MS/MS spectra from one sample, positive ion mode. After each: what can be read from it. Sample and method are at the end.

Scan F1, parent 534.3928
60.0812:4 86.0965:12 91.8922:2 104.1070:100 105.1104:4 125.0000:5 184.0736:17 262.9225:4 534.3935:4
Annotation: The ion is C28H57NO6P+. Likely class: Glycerophospholipids. Observed at 5.7 min.
Fragment ions: m/z 534.3935 C28H57NO6P+ (precursor); m/z 184.0736 C5H15NO4P+; m/z 125.0000 C2H6O4P+; m/z 104.1070 C5H14NO+; m/z 86.0965 C5H12N+

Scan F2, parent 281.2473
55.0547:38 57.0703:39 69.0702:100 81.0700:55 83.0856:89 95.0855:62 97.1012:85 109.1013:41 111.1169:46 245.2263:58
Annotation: The ion is C18H33O2+. Likely class: Fatty Acyls. Observed at 4.6 min.
Fragment ions: m/z 245.2263 C18H29+ loss of 2 H2O; m/z 111.1169 C8H15+; m/z 109.1013 C8H13+; m/z 97.1012 C7H13+; m/z 95.0855 C7H11+; m/z 83.0856 C6H11+; m/z 81.0700 C6H9+; m/z 69.0702 C5H9+; m/z 57.0703 C4H9+; m/z 55.0547 C4H7+

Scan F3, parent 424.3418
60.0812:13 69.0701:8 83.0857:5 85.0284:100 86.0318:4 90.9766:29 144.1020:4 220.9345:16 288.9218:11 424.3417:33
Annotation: The ion is C25H46NO4+. Observed at 5.3 min.
Fragment ions: m/z 424.3417 C25H46NO4+ (precursor); m/z 144.1020 C7H14NO2+; m/z 85.0284 C4H5O2+; m/z 83.0857 C6H11+; m/z 69.0701 C5H9+; m/z 60.0812 C3H10N+

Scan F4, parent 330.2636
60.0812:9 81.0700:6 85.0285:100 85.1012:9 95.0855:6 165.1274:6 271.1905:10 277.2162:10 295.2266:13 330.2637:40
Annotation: Lipid: CAR 11:0 (C18H35NO4, [M+H]+). The spectrum gives chain length, not branching or attachment site. Observed at 4.2 min.
Fragment ions: m/z 330.2637 C18H36NO4+ (precursor); m/z 295.2266 C18H31O3+ loss of H2O + NH3; m/z 277.2162 C18H29O2+ loss of 2 H2O + NH3; m/z 271.1905 C15H27O4+ loss of C3H9N; m/z 165.1274 C11H17O+; m/z 95.0855 C7H11+; m/z 85.1012 C6H13+; m/z 85.0285 C4H5O2+; m/z 81.0700 C6H9+; m/z 60.0812 C3H10N+

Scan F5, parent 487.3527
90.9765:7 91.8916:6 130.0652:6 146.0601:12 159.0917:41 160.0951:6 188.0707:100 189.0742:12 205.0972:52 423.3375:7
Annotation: Likely formula C29H46N2O4 ([M+H]+, ion C29H47N2O4+). Likely class: Carboxylic acids and derivatives. Observed at 5.9 min.
Fragment ions: m/z 423.3375 C28H43N2O+ loss of CH2O2 + H2O; m/z 205.0972 C11H13N2O2+; m/z 188.0707 C11H10NO2+; m/z 159.0917 C10H11N2+; m/z 146.0601 C9H8NO+; m/z 130.0652 C9H8N+
Ranked candidates for C29H46N2O4 [M+H]+: CCCCCCC(O)CCCCCCCCCCC(=O)NC(Cc1c[nH]c2ccccc12)C(=O)O (in silico) 9%; CCCCCCCCCC(O)CCCCCCCC(=O)NC(Cc1c[nH]c2ccccc12)C(=O)O (in silico) 6%; CCCCCCCC(O)CCCCCCCCCC(=O)NC(Cc1c[nH]c2ccccc12)C(=O)O (in silico) 5%; other 80%

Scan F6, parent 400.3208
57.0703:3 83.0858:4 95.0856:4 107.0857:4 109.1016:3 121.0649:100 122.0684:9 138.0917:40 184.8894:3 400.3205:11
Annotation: Likely formula C26H41NO2 ([M+H]+, ion C26H42NO2+). Likely class: Phenols. Observed at 6.5 min.
Fragment ions: m/z 400.3205 C26H42NO2+ (precursor); m/z 138.0917 C8H12NO+; m/z 121.0649 C8H9O+; m/z 95.0856 C7H11+

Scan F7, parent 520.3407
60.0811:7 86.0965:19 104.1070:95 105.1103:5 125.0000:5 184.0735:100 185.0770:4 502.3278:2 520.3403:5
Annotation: LPC 18:2, C26H50NO7P, [M+H]+; lysophosphatidylcholine by its class-specific fragments. The chain is known only by its carbons and double bonds. Observed at 5.1 min.
Fragment ions: m/z 520.3403 C26H51NO7P+ (precursor); m/z 184.0735 C5H15NO4P+; m/z 125.0000 C2H6O4P+; m/z 104.1070 C5H14NO+; m/z 86.0965 C5H12N+; m/z 60.0811 C3H10N+

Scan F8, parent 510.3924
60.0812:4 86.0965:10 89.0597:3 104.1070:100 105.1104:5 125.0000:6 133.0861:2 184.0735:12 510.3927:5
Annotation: Lipid LPC O-18:0 (C26H56NO6P, [M+H]+), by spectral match. Compound class: ether lysophosphatidylcholine. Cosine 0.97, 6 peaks. Observed at 6.0 min.
Fragment ions: m/z 510.3927 C26H57NO6P+ (precursor); m/z 184.0735 C5H15NO4P+; m/z 125.0000 C2H6O4P+; m/z 104.1070 C5H14NO+; m/z 86.0965 C5H12N+; m/z 60.0812 C3H10N+

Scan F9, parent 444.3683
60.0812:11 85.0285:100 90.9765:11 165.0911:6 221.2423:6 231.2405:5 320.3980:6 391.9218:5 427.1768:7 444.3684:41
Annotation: CAR 18:0;O, C25H49NO5, [M+H]+; acylcarnitine by its class-specific fragments. The places of the oxygens and of any double bond are not determined. Observed at 4.8 min.
Fragment ions: m/z 444.3684 C25H50NO5+ (precursor); m/z 165.0911 C10H13O2+; m/z 85.0285 C4H5O2+; m/z 60.0812 C3H10N+

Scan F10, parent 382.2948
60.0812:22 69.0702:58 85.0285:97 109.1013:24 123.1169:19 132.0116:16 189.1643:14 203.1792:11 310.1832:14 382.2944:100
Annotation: The ion is C22H40NO4+. Observed at 4.5 min.
Fragment ions: m/z 382.2944 C22H40NO4+ (precursor); m/z 203.1792 C15H23+; m/z 189.1643 C14H21+; m/z 123.1169 C9H15+; m/z 109.1013 C8H13+; m/z 85.0285 C4H5O2+; m/z 69.0702 C5H9+; m/z 60.0812 C3H10N+

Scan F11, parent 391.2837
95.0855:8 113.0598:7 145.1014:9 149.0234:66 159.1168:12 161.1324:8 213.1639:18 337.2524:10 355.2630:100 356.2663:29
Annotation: The ion is C24H39O4+. Observed at 4.3 min.
Fragment ions: m/z 355.2630 C24H35O2+ loss of 2 H2O; m/z 337.2524 C24H33O+ loss of 3 H2O; m/z 213.1639 C16H21+; m/z 161.1324 C12H17+; m/z 159.1168 C12H15+; m/z 149.0234 C8H5O3+; m/z 145.1014 C11H13+; m/z 113.0598 C6H9O2+; m/z 95.0855 C7H11+

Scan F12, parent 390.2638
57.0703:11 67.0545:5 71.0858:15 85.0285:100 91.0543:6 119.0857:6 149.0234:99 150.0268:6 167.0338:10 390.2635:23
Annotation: The ion is C23H36NO4+. Likely class: Fatty Acyls. Observed at 4.5 min.
Fragment ions: m/z 390.2635 C23H36NO4+ (precursor); m/z 167.0338 C8H7O4+; m/z 149.0234 C8H5O3+; m/z 119.0857 C9H11+; m/z 91.0543 C7H7+; m/z 85.0285 C4H5O2+; m/z 71.0858 C5H11+; m/z 67.0545 C5H7+; m/z 57.0703 C4H9+

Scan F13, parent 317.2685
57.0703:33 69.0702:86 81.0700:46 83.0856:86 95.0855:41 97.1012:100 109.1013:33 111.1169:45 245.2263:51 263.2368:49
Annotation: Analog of Methyl 12-hydroxyoctadecanoate (CCCCCCC(O)CCCCCCCCCCC(=O)OC); mass difference +1.9793, +O -CH2. Ion C18H37O4+, neutral C18H36O4. The scaffold is a hypothesis. Observed at 4.6 min.
Fragment ions: m/z 111.1169 C8H15+; m/z 109.1013 C8H13+; m/z 97.1012 C7H13+; m/z 95.0855 C7H11+; m/z 83.0856 C6H11+; m/z 81.0700 C6H9+; m/z 69.0702 C5H9+; m/z 57.0703 C4H9+

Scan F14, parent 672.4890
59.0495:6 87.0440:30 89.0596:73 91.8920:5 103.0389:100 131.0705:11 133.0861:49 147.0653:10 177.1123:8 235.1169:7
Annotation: Likely formula C33H66O12 ([M+NH4]+, ion C33H70NO12+). Likely class: Carboxylic acids and derivatives. Observed at 6.2 min.
Fragment ions: m/z 235.1169 C10H19O6+; m/z 177.1123 C8H17O4+; m/z 147.0653 C6H11O4+; m/z 133.0861 C6H13O3+; m/z 131.0705 C6H11O3+; m/z 103.0389 C4H7O3+; m/z 89.0596 C4H9O2+; m/z 87.0440 C4H7O2+; m/z 59.0495 C3H7O+

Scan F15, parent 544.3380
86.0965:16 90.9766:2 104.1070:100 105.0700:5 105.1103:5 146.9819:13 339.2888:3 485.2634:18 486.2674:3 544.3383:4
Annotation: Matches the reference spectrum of LPC 18:1: C26H52NO7P, ion [M+Na]+. Double-bond position and branching are not determined. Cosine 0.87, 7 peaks. Observed at 5.4 min.
Fragment ions: m/z 544.3383 C26H52NNaO7P+ (precursor); m/z 485.2634 C23H43NaO7P+ loss of C3H9N; m/z 339.2888 C21H39O3+; m/z 146.9819 C2H5NaO4P+; m/z 104.1070 C5H14NO+; m/z 86.0965 C5H12N+

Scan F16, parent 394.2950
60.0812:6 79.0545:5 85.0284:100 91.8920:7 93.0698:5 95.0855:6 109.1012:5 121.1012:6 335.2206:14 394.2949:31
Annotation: acylcarnitine; CAR 16:3; C23H39NO4; [M+H]+. Observed at 4.9 min.
Fragment ions: m/z 394.2949 C23H40NO4+ (precursor); m/z 121.1012 C9H13+; m/z 109.1012 C8H13+; m/z 95.0855 C7H11+; m/z 93.0698 C7H9+; m/z 85.0284 C4H5O2+; m/z 79.0545 C6H7+; m/z 60.0812 C3H10N+

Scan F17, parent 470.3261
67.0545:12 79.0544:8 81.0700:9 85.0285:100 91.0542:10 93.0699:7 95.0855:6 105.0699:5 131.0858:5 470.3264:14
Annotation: The ion is C29H44NO4+. Likely class: Fatty Acyls. Observed at 5.2 min.
Fragment ions: m/z 470.3264 C29H44NO4+ (precursor); m/z 131.0858 C10H11+; m/z 105.0699 C8H9+; m/z 95.0855 C7H11+; m/z 93.0699 C7H9+; m/z 91.0542 C7H7+; m/z 85.0285 C4H5O2+; m/z 81.0700 C6H9+; m/z 79.0544 C6H7+; m/z 67.0545 C5H7+

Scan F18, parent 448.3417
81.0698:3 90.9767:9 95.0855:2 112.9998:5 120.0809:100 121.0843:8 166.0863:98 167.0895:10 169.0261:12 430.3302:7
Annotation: The ion is C27H46NO4+. Likely class: Carboxylic acids and derivatives. Observed at 6.0 min.
Fragment ions: m/z 166.0863 C9H12NO2+; m/z 120.0809 C8H10N+

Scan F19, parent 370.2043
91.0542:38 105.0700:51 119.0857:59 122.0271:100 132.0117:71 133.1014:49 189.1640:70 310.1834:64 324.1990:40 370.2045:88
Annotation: Likely formula C19H31NO4S ([M+H]+, ion C19H32NO4S+). Likely class: Carboxylic acids and derivatives. Observed at 4.2 min.
Fragment ions: m/z 370.2045 C19H32NO4S+ (precursor); m/z 324.1990 C18H30NO2S+ loss of CH2O2; m/z 310.1834 C17H28NO2S+ loss of C2H4O2; m/z 189.1640 C14H21+; m/z 133.1014 C10H13+; m/z 132.0117 C4H6NO2S+; m/z 122.0271 C3H8NO2S+; m/z 119.0857 C9H11+; m/z 105.0700 C8H9+; m/z 91.0542 C7H7+

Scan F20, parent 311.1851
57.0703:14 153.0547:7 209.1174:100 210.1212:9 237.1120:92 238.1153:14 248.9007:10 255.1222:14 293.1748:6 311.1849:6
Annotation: Best ion formula, uncertain: C17H27O5+. Observed at 4.5 min.
Fragment ions: m/z 311.1849 C17H27O5+ (precursor); m/z 293.1748 C17H25O4+ loss of H2O; m/z 255.1222 C13H19O5+ loss of C4H8; m/z 237.1120 C13H17O4+ loss of C4H10O; m/z 209.1174 C12H17O3+; m/z 153.0547 C8H9O3+; m/z 57.0703 C4H9+

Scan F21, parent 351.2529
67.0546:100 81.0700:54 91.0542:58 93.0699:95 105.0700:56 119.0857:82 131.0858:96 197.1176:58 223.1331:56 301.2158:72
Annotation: Likely formula C21H34O4 ([M+H]+, ion C21H35O4+). Observed at 4.7 min.
Fragment ions: m/z 301.2158 C20H29O2+ loss of CH6O2; m/z 223.1331 C13H19O3+; m/z 197.1176 C11H17O3+; m/z 131.0858 C10H11+; m/z 119.0857 C9H11+; m/z 105.0700 C8H9+; m/z 93.0699 C7H9+; m/z 91.0542 C7H7+; m/z 81.0700 C6H9+; m/z 67.0546 C5H7+

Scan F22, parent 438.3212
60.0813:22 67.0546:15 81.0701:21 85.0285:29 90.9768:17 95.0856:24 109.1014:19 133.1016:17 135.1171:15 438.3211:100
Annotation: acylcarnitine; CAR 18:3;O; C25H43NO5; [M+H]+. Observed at 4.8 min.
Fragment ions: m/z 438.3211 C25H44NO5+ (precursor); m/z 135.1171 C10H15+; m/z 133.1016 C10H13+; m/z 109.1014 C8H13+; m/z 95.0856 C7H11+; m/z 85.0285 C4H5O2+; m/z 81.0701 C6H9+; m/z 67.0546 C5H7+; m/z 60.0813 C3H10N+

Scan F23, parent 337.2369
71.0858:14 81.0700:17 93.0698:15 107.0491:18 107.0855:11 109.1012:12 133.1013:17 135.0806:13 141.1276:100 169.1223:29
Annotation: The ion is C20H33O4+. Observed at 4.3 min.
Fragment ions: m/z 169.1223 C10H17O2+; m/z 141.1276 C9H17O+; m/z 135.0806 C9H11O+; m/z 133.1013 C10H13+; m/z 109.1012 C8H13+; m/z 107.0855 C8H11+; m/z 107.0491 C7H7O+; m/z 93.0698 C7H9+; m/z 81.0700 C6H9+; m/z 71.0858 C5H11+

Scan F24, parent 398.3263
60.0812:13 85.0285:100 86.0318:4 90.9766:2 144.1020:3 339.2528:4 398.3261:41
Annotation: The ion is C23H44NO4+. Observed at 5.1 min.
Fragment ions: m/z 398.3261 C23H44NO4+ (precursor); m/z 85.0285 C4H5O2+; m/z 60.0812 C3H10N+

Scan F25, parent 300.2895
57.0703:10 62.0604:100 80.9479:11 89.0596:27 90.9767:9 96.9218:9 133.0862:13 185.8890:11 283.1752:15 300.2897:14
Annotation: Level 3: NAE 16:0 | C18H37NO2 | [M+H]+. Observed at 6.2 min.
Fragment ions: m/z 300.2897 C18H38NO2+ (precursor); m/z 62.0604 C2H8NO+; m/z 57.0703 C4H9+

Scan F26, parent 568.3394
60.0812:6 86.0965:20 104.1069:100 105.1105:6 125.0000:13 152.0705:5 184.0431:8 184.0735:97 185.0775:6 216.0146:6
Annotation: lysophosphatidylcholine; LPC 22:6; C30H50NO7P; [M+H]+. Observed at 5.1 min.
Fragment ions: m/z 184.0735 C5H15NO4P+; m/z 152.0705 C8H10NO2+; m/z 125.0000 C2H6O4P+; m/z 104.1069 C5H14NO+; m/z 86.0965 C5H12N+; m/z 60.0812 C3H10N+

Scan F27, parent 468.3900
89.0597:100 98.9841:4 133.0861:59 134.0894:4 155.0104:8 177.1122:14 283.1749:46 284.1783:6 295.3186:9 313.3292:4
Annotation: Likely formula C24H50O7 ([M+NH4]+, ion C24H54NO7+). Likely class: Organooxygen compounds. Observed at 5.9 min.
Fragment ions: m/z 283.1749 C12H27O7+
Ranked candidates for C24H50O7 [M+NH4]+: Hexaethylene glycol monododecyl ether, CCCCCCCCCCCCOCCOCCOCCOCCOCCOCCO 15%; CCCCCCCCCCC(C)OCCOCCOCCOCCOCCOCCO (in silico) 5%; CCCCCCCC(CCCC)OCCOCCOCCOCCOCCOCCO 4%; other 76%

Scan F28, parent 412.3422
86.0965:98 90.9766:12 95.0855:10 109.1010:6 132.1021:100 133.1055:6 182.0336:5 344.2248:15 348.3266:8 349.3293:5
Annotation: The ion is C24H46NO4+. Likely class: Carboxylic acids and derivatives. Observed at 5.7 min.
Fragment ions: m/z 348.3266 C23H42NO+ loss of CH2O2 + H2O; m/z 132.1021 C6H14NO2+; m/z 109.1010 C8H13+; m/z 95.0855 C7H11+; m/z 86.0965 C5H12N+

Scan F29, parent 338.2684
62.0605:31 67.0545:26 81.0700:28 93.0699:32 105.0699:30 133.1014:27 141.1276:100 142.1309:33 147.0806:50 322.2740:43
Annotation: The ion is C20H36NO3+. Observed at 5.0 min.
Fragment ions: m/z 147.0806 C10H11O+; m/z 141.1276 C9H17O+; m/z 133.1014 C10H13+; m/z 105.0699 C8H9+; m/z 93.0699 C7H9+; m/z 81.0700 C6H9+; m/z 67.0545 C5H7+; m/z 62.0605 C2H8NO+

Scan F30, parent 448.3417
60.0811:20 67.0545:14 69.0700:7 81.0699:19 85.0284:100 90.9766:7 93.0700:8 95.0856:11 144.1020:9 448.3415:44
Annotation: Tentative: CAR 20:4 (C27H45NO4, [M+H]+). Observed at 5.2 min.
Fragment ions: m/z 448.3415 C27H46NO4+ (precursor); m/z 144.1020 C7H14NO2+; m/z 95.0856 C7H11+; m/z 93.0700 C7H9+; m/z 85.0284 C4H5O2+; m/z 81.0699 C6H9+; m/z 69.0700 C5H9+; m/z 67.0545 C5H7+; m/z 60.0811 C3H10N+

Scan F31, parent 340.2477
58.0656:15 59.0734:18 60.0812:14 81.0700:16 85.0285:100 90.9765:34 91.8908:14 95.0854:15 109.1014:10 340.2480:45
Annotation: Level 3: CAR 12:2 | C19H33NO4 | [M+H]+. Double-bond position and branching are not determined. Observed at 4.2 min.
Fragment ions: m/z 340.2480 C19H34NO4+ (precursor); m/z 109.1014 C8H13+; m/z 95.0854 C7H11+; m/z 85.0285 C4H5O2+; m/z 81.0700 C6H9+; m/z 60.0812 C3H10N+; m/z 58.0656 C3H8N+

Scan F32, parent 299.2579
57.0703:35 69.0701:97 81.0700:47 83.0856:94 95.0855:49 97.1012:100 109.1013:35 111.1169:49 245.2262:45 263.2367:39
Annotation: The ion is C18H35O3+. Observed at 4.6 min.
Fragment ions: m/z 263.2367 C18H31O+ loss of 2 H2O; m/z 245.2262 C18H29+ loss of 3 H2O; m/z 111.1169 C8H15+; m/z 109.1013 C8H13+; m/z 97.1012 C7H13+; m/z 95.0855 C7H11+; m/z 83.0856 C6H11+; m/z 81.0700 C6H9+; m/z 69.0701 C5H9+; m/z 57.0703 C4H9+

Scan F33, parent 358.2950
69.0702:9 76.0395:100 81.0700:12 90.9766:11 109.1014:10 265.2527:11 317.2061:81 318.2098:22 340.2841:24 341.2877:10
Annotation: The ion is C20H40NO4+. Likely class: Carboxylic acids and derivatives. Observed at 5.3 min.
Fragment ions: m/z 340.2841 C20H38NO3+ loss of H2O; m/z 265.2527 C18H33O+ loss of C2H7NO3; m/z 109.1014 C8H13+; m/z 81.0700 C6H9+; m/z 76.0395 C2H6NO2+; m/z 69.0702 C5H9+

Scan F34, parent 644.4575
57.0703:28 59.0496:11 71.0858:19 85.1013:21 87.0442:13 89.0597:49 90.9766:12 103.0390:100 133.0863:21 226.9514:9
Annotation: Likely formula C31H62O12 ([M+NH4]+, ion C31H66NO12+). Likely class: Carboxylic acids and derivatives. Observed at 5.7 min.
Fragment ions: m/z 133.0863 C6H13O3+; m/z 103.0390 C4H7O3+; m/z 89.0597 C4H9O2+; m/z 87.0442 C4H7O2+; m/z 85.1013 C6H13+; m/z 71.0858 C5H11+; m/z 59.0496 C3H7O+; m/z 57.0703 C4H9+
Ranked candidates for C31H62O12 [M+NH4]+: CCCCCCCCCCCOCCOCCOCCOCCOCCOCCOCCOCCOCCOCC(=O)O 49%; other 51%

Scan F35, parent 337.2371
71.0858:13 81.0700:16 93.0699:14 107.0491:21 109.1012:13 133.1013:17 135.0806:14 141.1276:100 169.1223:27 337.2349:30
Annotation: The ion is C20H33O4+. Observed at 4.9 min.
Fragment ions: m/z 337.2349 C20H33O4+ (precursor); m/z 169.1223 C10H17O2+; m/z 141.1276 C9H17O+; m/z 135.0806 C9H11O+; m/z 133.1013 C10H13+; m/z 109.1012 C8H13+; m/z 107.0491 C7H7O+; m/z 93.0699 C7H9+; m/z 81.0700 C6H9+; m/z 71.0858 C5H11+

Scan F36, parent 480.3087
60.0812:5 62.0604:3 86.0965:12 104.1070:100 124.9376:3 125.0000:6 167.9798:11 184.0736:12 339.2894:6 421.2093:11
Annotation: The ion is C23H47NO7P+. Observed at 5.4 min.
Fragment ions: m/z 339.2894 C21H39O3+; m/z 184.0736 C5H15NO4P+; m/z 125.0000 C2H6O4P+; m/z 104.1070 C5H14NO+; m/z 86.0965 C5H12N+; m/z 60.0812 C3H10N+

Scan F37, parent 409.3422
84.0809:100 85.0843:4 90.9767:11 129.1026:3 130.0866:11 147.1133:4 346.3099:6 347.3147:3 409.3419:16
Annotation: Likely formula C24H44N2O3 ([M+H]+, ion C24H45N2O3+). Likely class: Carboxylic acids and derivatives. Observed at 5.0 min.
Fragment ions: m/z 409.3419 C24H45N2O3+ (precursor); m/z 346.3099 C23H40NO+ loss of CH5NO2; m/z 147.1133 C6H15N2O2+; m/z 130.0866 C6H12NO2+; m/z 84.0809 C5H10N+

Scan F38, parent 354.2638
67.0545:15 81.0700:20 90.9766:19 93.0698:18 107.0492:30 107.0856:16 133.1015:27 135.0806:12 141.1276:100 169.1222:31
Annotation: Likely formula C20H32O4 ([M+NH4]+, ion C20H36NO4+). Observed at 5.3 min.
Fragment ions: m/z 169.1222 C10H17O2+; m/z 141.1276 C9H17O+; m/z 135.0806 C9H11O+; m/z 133.1015 C10H13+; m/z 107.0856 C8H11+; m/z 107.0492 C7H7O+; m/z 93.0698 C7H9+; m/z 81.0700 C6H9+; m/z 67.0545 C5H7+
Ranked candidates for C20H32O4 [M+NH4]+: 8-[5-(3-oxooctyl)furan-2-yl]octanoic acid, CCCCCC(=O)CCc1ccc(CCCCCCCC(=O)O)o1 6%; CCCCCC(=O)CCC1C=CC(=O)C1CCCCCCC(=O)O 5%; other 89%

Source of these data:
Organism: Homo sapiens
MS platform: Q Exactive
Study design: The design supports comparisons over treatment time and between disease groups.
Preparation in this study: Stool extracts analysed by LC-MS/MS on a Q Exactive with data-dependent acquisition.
This injection: clinical group: inflammatory bowel disease; material: feces; time: week 0
Data set: Untargeted Metabolomics Samples UCSD
